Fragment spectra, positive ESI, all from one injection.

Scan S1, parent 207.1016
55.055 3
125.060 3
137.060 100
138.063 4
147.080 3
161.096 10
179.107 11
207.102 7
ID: The ion is C12H15O3+. Estimated probability 1.00. RT = 3.3 min.
Fragment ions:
- 137.060 C8H9O2+ loss of C4H6O
- 161.096 C11H13O+ loss of CH2O2
- 179.107 C11H15O2+ loss of CO
- 207.102 C12H15O3+ precursor

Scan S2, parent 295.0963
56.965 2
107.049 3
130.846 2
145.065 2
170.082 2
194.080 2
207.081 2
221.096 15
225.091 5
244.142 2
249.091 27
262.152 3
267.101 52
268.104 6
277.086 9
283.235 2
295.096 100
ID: The ion is C18H15O4+. Estimated probability 1.00. RT = 3.4 min.
Fragment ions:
- 107.049 C7H7O+
- 207.081 C15H11O+ loss of C3H4O3
- 221.096 C16H13O+ loss of C2H2O3
- 225.091 C15H13O2+ loss of C3H2O2
- 249.091 C17H13O2+ loss of CH2O2
- 267.101 C17H15O3+ loss of CO
- 277.086 C18H13O3+ loss of H2O
- 295.096 C18H15O4+ precursor

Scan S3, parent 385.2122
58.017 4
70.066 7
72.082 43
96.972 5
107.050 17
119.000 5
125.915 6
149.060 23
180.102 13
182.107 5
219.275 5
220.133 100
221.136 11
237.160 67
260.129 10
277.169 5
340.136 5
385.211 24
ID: The ion is C22H29N2O4+. Estimated probability 0.98. RT = 3.4 min.
Fragment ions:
- 70.066 C4H8N+
- 72.082 C4H10N+
- 107.050 C7H7O+
- 149.060 C9H9O2+
- 180.102 C10H14NO2+
- 220.133 C13H18NO2+
- 237.160 C13H21N2O2+
- 260.129 C15H18NO3+
- 385.211 C22H29N2O4+ precursor

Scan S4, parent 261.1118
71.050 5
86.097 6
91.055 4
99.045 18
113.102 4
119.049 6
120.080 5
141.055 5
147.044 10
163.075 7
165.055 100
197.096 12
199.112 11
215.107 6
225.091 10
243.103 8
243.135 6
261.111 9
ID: The ion is C15H17O4+. Estimated probability 1.00. RT = 3.4 min.
Fragment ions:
- 71.050 C4H7O+
- 99.045 C5H7O2+
- 119.049 C8H7O+
- 141.055 C7H9O3+
- 147.044 C9H7O2+
- 163.075 C10H11O2+ loss of C5H6O2
- 165.055 C9H9O3+ loss of C6H8O
- 197.096 C14H13O+ loss of CH2O2 + H2O
- 199.112 C14H15O+ loss of CH2O3
- 215.107 C14H15O2+ loss of CH2O2
- 225.091 C15H13O2+ loss of 2 H2O
- 243.103 C15H15O3+ loss of H2O
- 261.111 C15H17O4+ precursor

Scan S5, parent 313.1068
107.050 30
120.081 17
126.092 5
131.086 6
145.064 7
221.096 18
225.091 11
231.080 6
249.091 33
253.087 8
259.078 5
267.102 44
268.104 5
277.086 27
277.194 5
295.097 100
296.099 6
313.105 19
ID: Best formula C18H16O5 as [M+H]+; not identified further. RT = 3.4 min.
Fragment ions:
- 107.050 C7H7O+
- 131.086 C10H11+
- 145.064 C10H9O+
- 221.096 C16H13O+ loss of C2H4O4
- 225.091 C15H13O2+ loss of C3H4O3
- 231.080 C17H11O+ loss of CH6O4
- 249.091 C17H13O2+ loss of CH2O2 + H2O
- 253.087 C16H13O3+ loss of C2H4O2
- 267.102 C17H15O3+ loss of CH2O2
- 277.086 C18H13O3+ loss of 2 H2O
- 295.097 C18H15O4+ loss of H2O
- 313.105 C18H17O5+ precursor

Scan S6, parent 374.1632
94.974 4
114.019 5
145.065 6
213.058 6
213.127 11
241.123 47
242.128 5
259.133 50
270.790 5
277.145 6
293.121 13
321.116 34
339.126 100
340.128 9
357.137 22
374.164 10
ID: C17H28NO6S+; most likely C17H24O6S as [M+NH4]+. No structure assigned. Estimated probability 0.98. RT = 3.4 min.
Fragment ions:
- 145.065 C10H9O+
- 213.058 C10H13O3S+
- 213.127 C15H17O+
- 241.123 C16H17O2+
- 259.133 C16H19O3+
- 277.145 C16H21O4+ loss of CH7NO2S
- 293.121 C16H21O3S+ loss of CH7NO3
- 321.116 C17H21O4S+ loss of 2 H2O + NH3
- 339.126 C17H23O5S+ loss of H2O + NH3
- 357.137 C17H25O6S+ loss of NH3
- 374.164 C17H28NO6S+ precursor

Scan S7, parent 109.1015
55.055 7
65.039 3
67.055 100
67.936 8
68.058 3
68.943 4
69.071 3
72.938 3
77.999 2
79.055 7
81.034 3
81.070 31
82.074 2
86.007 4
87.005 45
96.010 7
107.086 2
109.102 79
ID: The ion is C8H13+. Estimated probability 1.00. RT = 3.4 min.
Fragment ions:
- 55.055 C4H7+ loss of C4H6
- 67.055 C5H7+ loss of C3H6
- 79.055 C6H7+ loss of C2H6
- 81.070 C6H9+ loss of C2H4
- 109.102 C8H13+ precursor

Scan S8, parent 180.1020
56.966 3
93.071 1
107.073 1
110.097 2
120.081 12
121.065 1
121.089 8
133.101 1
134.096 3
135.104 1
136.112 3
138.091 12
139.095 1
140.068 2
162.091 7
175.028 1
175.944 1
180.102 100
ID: The ion is C10H14NO2+. Estimated probability 0.99. RT = 3.2 min.
Fragment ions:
- 93.071 C7H9+ loss of C3H5NO2
- 110.097 C7H12N+ loss of C3H2O2
- 120.081 C8H10N+ loss of C2H4O2
- 121.065 C8H9O+ loss of C2H5NO
- 121.089 C8H11N+•
- 134.096 C9H12N+ loss of CH2O2
- 136.112 C9H14N+ loss of CO2
- 138.091 C8H12NO+ loss of C2H2O
- 162.091 C10H12NO+ loss of H2O
- 180.102 C10H14NO2+ precursor

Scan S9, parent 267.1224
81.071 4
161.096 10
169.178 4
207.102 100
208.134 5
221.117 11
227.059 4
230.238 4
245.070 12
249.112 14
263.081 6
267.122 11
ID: The ion is C14H19O5+. Another ion of the same compound would help confirm this. Estimated probability 0.93. RT = 3.2 min.
Fragment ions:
- 81.071 C6H9+
- 161.096 C11H13O+
- 207.102 C12H15O3+ loss of C2H4O2
- 221.117 C13H17O3+ loss of CH2O2
- 249.112 C14H17O4+ loss of H2O
- 267.122 C14H19O5+ precursor

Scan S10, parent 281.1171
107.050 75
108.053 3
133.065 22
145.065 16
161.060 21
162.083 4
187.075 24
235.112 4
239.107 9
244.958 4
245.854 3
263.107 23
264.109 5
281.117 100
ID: The ion is C18H17O3+. Estimated probability 1.00. RT = 3.3 min.
Fragment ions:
- 107.050 C7H7O+
- 133.065 C9H9O+
- 145.065 C10H9O+
- 161.060 C10H9O2+
- 187.075 C12H11O2+ loss of C6H6O
- 235.112 C17H15O+ loss of CH2O2
- 239.107 C16H15O2+ loss of C2H2O
- 263.107 C18H15O2+ loss of H2O
- 281.117 C18H17O3+ precursor

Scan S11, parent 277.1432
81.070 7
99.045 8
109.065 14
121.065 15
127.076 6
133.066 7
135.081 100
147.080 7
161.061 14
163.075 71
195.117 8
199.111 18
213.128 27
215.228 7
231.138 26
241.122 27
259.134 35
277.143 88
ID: The ion is C16H21O4+. Estimated probability 0.99. RT = 3.2 min.
Possible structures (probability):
- CC1=C(C)C(=O)C(CCC2(C)CCC(=O)O2)=C(C)C1=O as [M+H]+: 0.30
- CC(=CCC1=C(C)C(=O)C(C)=C(C)C1=O)CCC(=O)O as [M+H]+: 0.21
- Tocopheronic acid, CC1=C(C)C(=O)C(CCC(C)(O)CCC(=O)O)=C(C)C1=O as [M+H-H2O]+: 0.12
- other: 0.37
Fragment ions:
- 81.070 C6H9+
- 99.045 C5H7O2+
- 109.065 C7H9O+
- 121.065 C8H9O+
- 127.076 C7H11O2+
- 133.066 C9H9O+
- 135.081 C9H11O+
- 147.080 C10H11O+
- 161.061 C10H9O2+
- 163.075 C10H11O2+
- 195.117 C15H15+ loss of CH6O4
- 213.128 C15H17O+ loss of CH2O2 + H2O
- 231.138 C15H19O2+ loss of CH2O2
- 241.122 C16H17O2+ loss of 2 H2O
- 259.134 C16H19O3+ loss of H2O
- 277.143 C16H21O4+ precursor

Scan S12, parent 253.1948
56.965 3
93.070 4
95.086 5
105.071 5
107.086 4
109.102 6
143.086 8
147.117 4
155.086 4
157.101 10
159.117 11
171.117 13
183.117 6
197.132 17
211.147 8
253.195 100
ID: The ion is C19H25+. Estimated probability 1.00. RT = 3.5 min.
Fragment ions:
- 93.070 C7H9+
- 95.086 C7H11+
- 105.071 C8H9+
- 107.086 C8H11+
- 109.102 C8H13+
- 143.086 C11H11+
- 147.117 C11H15+
- 155.086 C12H11+ loss of C7H14
- 157.101 C12H13+ loss of C7H12
- 159.117 C12H15+ loss of C7H10
- 171.117 C13H15+ loss of C6H10
- 183.117 C14H15+ loss of C5H10
- 197.132 C15H17+ loss of C4H8
- 253.195 C19H25+ precursor

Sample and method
Sample origin: Rattus norvegicus
MS platform: Q Exactive
Preparation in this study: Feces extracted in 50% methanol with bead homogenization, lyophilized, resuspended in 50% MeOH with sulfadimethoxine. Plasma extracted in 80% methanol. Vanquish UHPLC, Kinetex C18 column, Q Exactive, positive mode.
Extract: methanol-water methanol-water (1:1)
Treatment: prebiotic diet (GOS and polydextrose)
Time: time point 4
Strain: Sprague Dawley
Material: feces
Latitude and longitude as deposited: 42.06 N, 87.67 W
Sleep: ad libitum
Method: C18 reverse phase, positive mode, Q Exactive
Study: ONR Primary - Stool and Plasma
Keywords: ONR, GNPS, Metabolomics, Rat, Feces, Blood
